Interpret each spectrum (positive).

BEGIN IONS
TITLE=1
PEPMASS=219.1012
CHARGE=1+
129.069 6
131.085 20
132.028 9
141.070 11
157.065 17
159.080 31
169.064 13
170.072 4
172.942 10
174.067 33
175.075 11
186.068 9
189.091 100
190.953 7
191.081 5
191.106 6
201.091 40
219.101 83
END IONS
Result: Ion formula C13H15O3+; adduct and structure open. Elutes at 4.9 min.
Annotated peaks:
129.069 C10H9+ (C3H6O3 lost)
131.085 C10H11+ (C3H4O3 lost)
141.070 C11H9+ (C2H6O3 lost)
157.065 C11H9O+ (C2H6O2 lost)
159.080 C11H11O+ (C2H4O2 lost)
169.064 C12H9O+ (CH6O2 lost)
174.067 C11H10O2+•
175.075 C11H11O2+ (C2H4O lost)
189.091 C12H13O2+ (CH2O lost)
191.106 C12H15O2+ (CO lost)
201.091 C13H13O2+ (H2O lost)
219.101 C13H15O3+ precursor

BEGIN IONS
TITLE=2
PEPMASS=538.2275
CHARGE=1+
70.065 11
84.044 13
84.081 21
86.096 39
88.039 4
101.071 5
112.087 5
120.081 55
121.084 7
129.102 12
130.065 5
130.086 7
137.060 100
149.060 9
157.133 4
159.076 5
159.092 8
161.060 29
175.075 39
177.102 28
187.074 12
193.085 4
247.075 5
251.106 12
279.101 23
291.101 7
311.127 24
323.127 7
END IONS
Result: Ion formula C26H36NO11+; adduct and structure open. Likely class: 2-arylbenzofuran flavonoids. Elutes at 4.9 min.
Annotated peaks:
137.060 C8H9O2+
149.060 C9H9O2+
161.060 C10H9O2+
175.075 C11H11O2+
187.074 C12H11O2+
193.085 C11H13O3+
247.075 C17H11O2+
251.106 C17H15O2+
279.101 C18H15O3+
291.101 C19H15O3+
311.127 C19H19O4+

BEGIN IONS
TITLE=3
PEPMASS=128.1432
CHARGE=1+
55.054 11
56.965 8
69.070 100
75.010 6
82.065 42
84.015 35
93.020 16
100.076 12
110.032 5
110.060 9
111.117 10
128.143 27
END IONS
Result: Ion formula C8H18N+; adduct and structure open. Elutes at 5.0 min.
Annotated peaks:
55.054 C4H7+ (C4H11N lost)
69.070 C5H9+ (C3H9N lost)
111.117 C8H15+ (NH3 lost)
128.143 C8H18N+ precursor

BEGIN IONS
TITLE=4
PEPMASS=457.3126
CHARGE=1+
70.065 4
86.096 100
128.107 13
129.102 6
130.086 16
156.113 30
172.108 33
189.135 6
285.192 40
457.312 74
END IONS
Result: C21H41N6O5+; most likely C21H40N6O5 as [M+H]+. No structure assigned. Elutes at 5.0 min.
Annotated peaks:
70.065 C4H8N+
86.096 C5H12N+
128.107 C7H14NO+
129.102 C6H13N2O+
130.086 C6H12NO2+
156.113 C7H14N3O+
172.108 C7H14N3O2+
189.135 C7H17N4O2+
285.192 C13H25N4O3+
457.312 C21H41N6O5+ precursor

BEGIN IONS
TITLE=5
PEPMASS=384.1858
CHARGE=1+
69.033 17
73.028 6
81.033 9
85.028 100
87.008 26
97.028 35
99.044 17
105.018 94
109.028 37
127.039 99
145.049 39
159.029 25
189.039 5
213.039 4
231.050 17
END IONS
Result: C15H30NO10+; most likely C15H26O10 as [M+NH4]+. No structure assigned. Elutes at 5.1 min.
Ranked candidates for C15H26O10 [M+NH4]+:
CCCCOCCOC1OC(COC(=O)CC(=O)O)C(O)C(O)C1O (in silico): 0.19
something else: 0.81
Annotated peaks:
69.033 C4H5O+
73.028 C3H5O2+
81.033 C5H5O+
85.028 C4H5O2+
87.008 C3H3O3+
97.028 C5H5O2+
99.044 C5H7O2+
105.018 C3H5O4+
109.028 C6H5O2+
127.039 C6H7O3+
145.049 C6H9O4+
159.029 C6H7O5+
189.039 C7H9O6+

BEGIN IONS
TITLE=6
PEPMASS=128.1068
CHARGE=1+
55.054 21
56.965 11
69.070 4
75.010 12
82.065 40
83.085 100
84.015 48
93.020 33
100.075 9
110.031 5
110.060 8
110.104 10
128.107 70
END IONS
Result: Ion formula C7H14NO+; adduct and structure open. Elutes at 5.1 min.
Ranked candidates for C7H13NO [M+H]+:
N-Cyclohexylformamide, O=CNC1CCCCC1: 0.38
Cyclohexanecarboxamide, NC(=O)C1CCCCC1: 0.06
something else: 0.56
Annotated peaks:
55.054 C4H7+ (C3H7NO lost)
69.070 C5H9+ (C2H5NO lost)
82.065 C5H8N+ (C2H6O lost)
83.085 C6H11+ (CH3NO lost)
100.075 C5H10NO+ (C2H4 lost)
128.107 C7H14NO+ precursor

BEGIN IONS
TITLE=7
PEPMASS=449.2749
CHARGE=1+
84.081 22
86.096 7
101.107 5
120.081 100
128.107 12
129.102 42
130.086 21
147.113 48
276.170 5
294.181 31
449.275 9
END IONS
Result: C23H37N4O5+; most likely C23H36N4O5 as [M+H]+. No structure assigned. Likely class: Polypeptides. Elutes at 5.2 min.
Ranked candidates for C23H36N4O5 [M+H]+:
CCC(C)C(NC(C)=O)C(=O)NC(Cc1ccccc1)C(=O)NC(CCCCN)C(=O)O (in silico): 0.12
CC(=O)NC(CC(C)C)C(=O)NC(Cc1ccccc1)C(=O)NC(CCCCN)C(=O)O (in silico): 0.08
something else: 0.80
Annotated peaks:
84.081 C5H10N+
86.096 C5H12N+
101.107 C5H13N2+
120.081 C8H10N+
128.107 C7H14NO+
129.102 C6H13N2O+
130.086 C6H12NO2+
147.113 C6H15N2O2+
276.170 C15H22N3O2+
294.181 C15H24N3O3+
449.275 C23H37N4O5+ precursor

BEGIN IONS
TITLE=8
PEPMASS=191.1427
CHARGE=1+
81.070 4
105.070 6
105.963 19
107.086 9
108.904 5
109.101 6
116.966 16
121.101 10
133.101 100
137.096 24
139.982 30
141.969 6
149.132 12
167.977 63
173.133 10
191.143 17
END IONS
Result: Ion formula C13H19O+; adduct and structure open. This ion alone may not settle the call. Elutes at 5.3 min.
Annotated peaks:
81.070 C6H9+
105.070 C8H9+ (C5H10O lost)
107.086 C8H11+ (C5H8O lost)
109.101 C8H13+ (C5H6O lost)
121.101 C9H13+ (C4H6O lost)
133.101 C10H13+ (C3H6O lost)
137.096 C9H13O+ (C4H6 lost)
149.132 C11H17+ (C2H2O lost)
173.133 C13H17+ (H2O lost)
191.143 C13H19O+ precursor

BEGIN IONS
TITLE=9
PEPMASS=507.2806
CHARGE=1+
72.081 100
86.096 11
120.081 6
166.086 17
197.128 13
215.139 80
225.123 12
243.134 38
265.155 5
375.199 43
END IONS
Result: C25H39N4O7+; most likely C25H38N4O7 as [M+H]+. No structure assigned. Likely class: Polypeptides. Elutes at 5.5 min.
Ranked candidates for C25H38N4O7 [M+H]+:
CCC(C)C(NC(=O)C(N)CCC(=O)O)C(=O)NC(C(=O)NC(Cc1ccccc1)C(=O)O)C(C)C (in silico): 0.07
CC(C)CC(NC(=O)C(N)CCC(=O)O)C(=O)NC(C(=O)NC(Cc1ccccc1)C(=O)O)C(C)C (in silico): 0.07
something else: 0.86
Annotated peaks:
72.081 C4H10N+
86.096 C5H12N+
120.081 C8H10N+
166.086 C9H12NO2+
197.128 C10H17N2O2+
215.139 C10H19N2O3+
225.123 C11H17N2O3+
243.134 C11H19N2O4+
265.155 C14H21N2O3+
375.199 C16H29N3O7+•

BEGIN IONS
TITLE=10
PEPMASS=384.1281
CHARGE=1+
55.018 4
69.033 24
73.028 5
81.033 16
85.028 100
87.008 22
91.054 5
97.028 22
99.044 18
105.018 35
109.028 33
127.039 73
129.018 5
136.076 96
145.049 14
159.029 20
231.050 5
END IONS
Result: Ion formula C17H22NO9+; adduct and structure open. Elutes at 5.5 min.
Annotated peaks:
55.018 C3H3O+
69.033 C4H5O+
73.028 C3H5O2+
81.033 C5H5O+
85.028 C4H5O2+
87.008 C3H3O3+
91.054 C7H7+
97.028 C5H5O2+
99.044 C5H7O2+
105.018 C3H5O4+
109.028 C6H5O2+
127.039 C6H7O3+
129.018 C5H5O4+
136.076 C8H10NO+
145.049 C6H9O4+
159.029 C6H7O5+
231.050 C9H11O7+

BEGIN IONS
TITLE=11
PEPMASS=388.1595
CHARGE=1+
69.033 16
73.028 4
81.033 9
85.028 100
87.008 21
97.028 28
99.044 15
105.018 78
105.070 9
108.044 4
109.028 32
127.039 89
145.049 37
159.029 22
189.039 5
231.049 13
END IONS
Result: C17H26NO9+; most likely C17H22O9 as [M+NH4]+. No structure assigned. Elutes at 5.5 min.
Ranked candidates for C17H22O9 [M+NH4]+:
O=C(O)CC(=O)OCC1OC(OCCc2ccccc2)C(O)C(O)C1O (in silico): 0.15
something else: 0.85
Annotated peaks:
69.033 C4H5O+
73.028 C3H5O2+
81.033 C5H5O+
85.028 C4H5O2+
87.008 C3H3O3+
97.028 C5H5O2+
99.044 C5H7O2+
105.018 C3H5O4+
105.070 C8H9+
109.028 C6H5O2+
127.039 C6H7O3+
145.049 C6H9O4+
159.029 C6H7O5+
189.039 C7H9O6+
231.049 C9H11O7+

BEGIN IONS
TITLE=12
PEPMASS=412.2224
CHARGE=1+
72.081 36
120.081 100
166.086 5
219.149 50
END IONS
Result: C23H30N3O4+; most likely C23H29N3O4 as [M+H]+. No structure assigned. Elutes at 5.6 min.
Ranked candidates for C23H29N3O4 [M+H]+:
Val-Phe-Phe, CC(C)C(N)C(=O)NC(Cc1ccccc1)C(=O)NC(Cc1ccccc1)C(=O)O: 0.30
Phe-Val-Phe, CC(C)C(NC(=O)C(N)Cc1ccccc1)C(=O)NC(Cc1ccccc1)C(=O)O: 0.04
something else: 0.66
Annotated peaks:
72.081 C4H10N+
120.081 C8H10N+
166.086 C9H12NO2+
219.149 C13H19N2O+

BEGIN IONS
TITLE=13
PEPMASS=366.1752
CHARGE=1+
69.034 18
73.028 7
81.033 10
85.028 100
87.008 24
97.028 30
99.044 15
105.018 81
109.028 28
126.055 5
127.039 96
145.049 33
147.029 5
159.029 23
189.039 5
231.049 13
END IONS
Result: C15H28NO9+; most likely C15H24O9 as [M+NH4]+. No structure assigned. Elutes at 5.6 min.
Ranked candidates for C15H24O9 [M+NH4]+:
CCC=CCCOC1OC(COC(=O)CC(=O)O)C(O)C(O)C1O: 0.43
something else: 0.57
Annotated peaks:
69.034 C4H5O+
73.028 C3H5O2+
81.033 C5H5O+
85.028 C4H5O2+
87.008 C3H3O3+
97.028 C5H5O2+
99.044 C5H7O2+
105.018 C3H5O4+
109.028 C6H5O2+
127.039 C6H7O3+
145.049 C6H9O4+
147.029 C5H7O5+
159.029 C6H7O5+
189.039 C7H9O6+

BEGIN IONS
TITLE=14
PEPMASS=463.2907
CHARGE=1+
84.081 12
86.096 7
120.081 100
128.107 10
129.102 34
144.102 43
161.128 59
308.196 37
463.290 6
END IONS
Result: C24H39N4O5+; most likely C24H38N4O5 as [M+H]+. No structure assigned. Elutes at 5.6 min.
Ranked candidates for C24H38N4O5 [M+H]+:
COC(=O)C(CCCCN)NC(=O)C(Cc1ccccc1)NC(=O)C(CC(C)C)NC(C)=O (in silico): 0.14
CCC(C)C(NC(C)=O)C(=O)NC(Cc1ccccc1)C(=O)NC(CCCCN)C(=O)OC (in silico): 0.05
something else: 0.81
Annotated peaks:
84.081 C5H10N+
86.096 C5H12N+
120.081 C8H10N+
128.107 C7H14NO+
129.102 C6H13N2O+
144.102 C7H14NO2+
161.128 C7H17N2O2+
308.196 C16H26N3O3+
463.290 C24H39N4O5+ precursor

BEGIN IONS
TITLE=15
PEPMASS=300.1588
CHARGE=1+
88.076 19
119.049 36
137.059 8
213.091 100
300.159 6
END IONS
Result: C18H22NO3+; most likely C18H21NO3 as [M+H]+. No structure assigned. Elutes at 5.7 min.
Annotated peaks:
88.076 C4H10NO+
119.049 C8H7O+
137.059 C8H9O2+
213.091 C14H13O2+ (C4H9NO lost)
300.159 C18H22NO3+ precursor

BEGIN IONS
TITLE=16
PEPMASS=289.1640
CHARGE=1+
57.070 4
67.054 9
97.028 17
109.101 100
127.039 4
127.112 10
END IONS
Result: Ion formula C14H25O6+; adduct and structure open. Elutes at 5.7 min.
Annotated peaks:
57.070 C4H9+
67.054 C5H7+
97.028 C5H5O2+
109.101 C8H13+
127.039 C6H7O3+
127.112 C8H15O+

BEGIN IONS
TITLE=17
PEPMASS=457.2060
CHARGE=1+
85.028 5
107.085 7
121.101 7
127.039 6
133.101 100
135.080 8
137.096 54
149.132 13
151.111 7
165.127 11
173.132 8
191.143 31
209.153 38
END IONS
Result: Ion formula C22H33O10+; adduct and structure open. Elutes at 5.7 min.
Annotated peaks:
85.028 C4H5O2+
107.085 C8H11+
121.101 C9H13+
127.039 C6H7O3+
133.101 C10H13+
135.080 C9H11O+
137.096 C9H13O+
149.132 C11H17+
151.111 C10H15O+
165.127 C11H17O+
173.132 C13H17+
191.143 C13H19O+
209.153 C13H21O2+

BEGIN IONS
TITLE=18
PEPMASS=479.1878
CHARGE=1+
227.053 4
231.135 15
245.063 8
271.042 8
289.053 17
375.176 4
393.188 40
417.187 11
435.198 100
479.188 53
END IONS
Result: C22H32NaO10+; most likely C22H32O10 as [M+Na]+. No structure assigned. Elutes at 5.8 min.
Ranked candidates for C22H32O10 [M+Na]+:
CC1=CC(=O)CC(C)(C)C1C=CC(C)OC1OC(COC(=O)CC(=O)O)C(O)C(O)C1O (in silico): 0.16
something else: 0.84
Annotated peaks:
227.053 C8H12NaO6+
231.135 C13H20NaO2+
245.063 C8H14NaO7+
271.042 C9H12NaO8+
289.053 C9H14NaO9+
375.176 C19H28NaO6+
393.188 C19H30NaO7+ (C3H2O3 lost)
417.187 C21H30NaO7+ (CH2O3 lost)
435.198 C21H32NaO8+ (CO2 lost)
479.188 C22H32NaO10+ precursor

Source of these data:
Species: Nicotiana benthamiana
MS platform: Q Exactive
Preparation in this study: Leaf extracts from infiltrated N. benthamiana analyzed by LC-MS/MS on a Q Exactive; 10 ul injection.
Sample metadata: material: leaf; treatment: no labeled substrate; genotype: wild type, uninfiltrated
Title: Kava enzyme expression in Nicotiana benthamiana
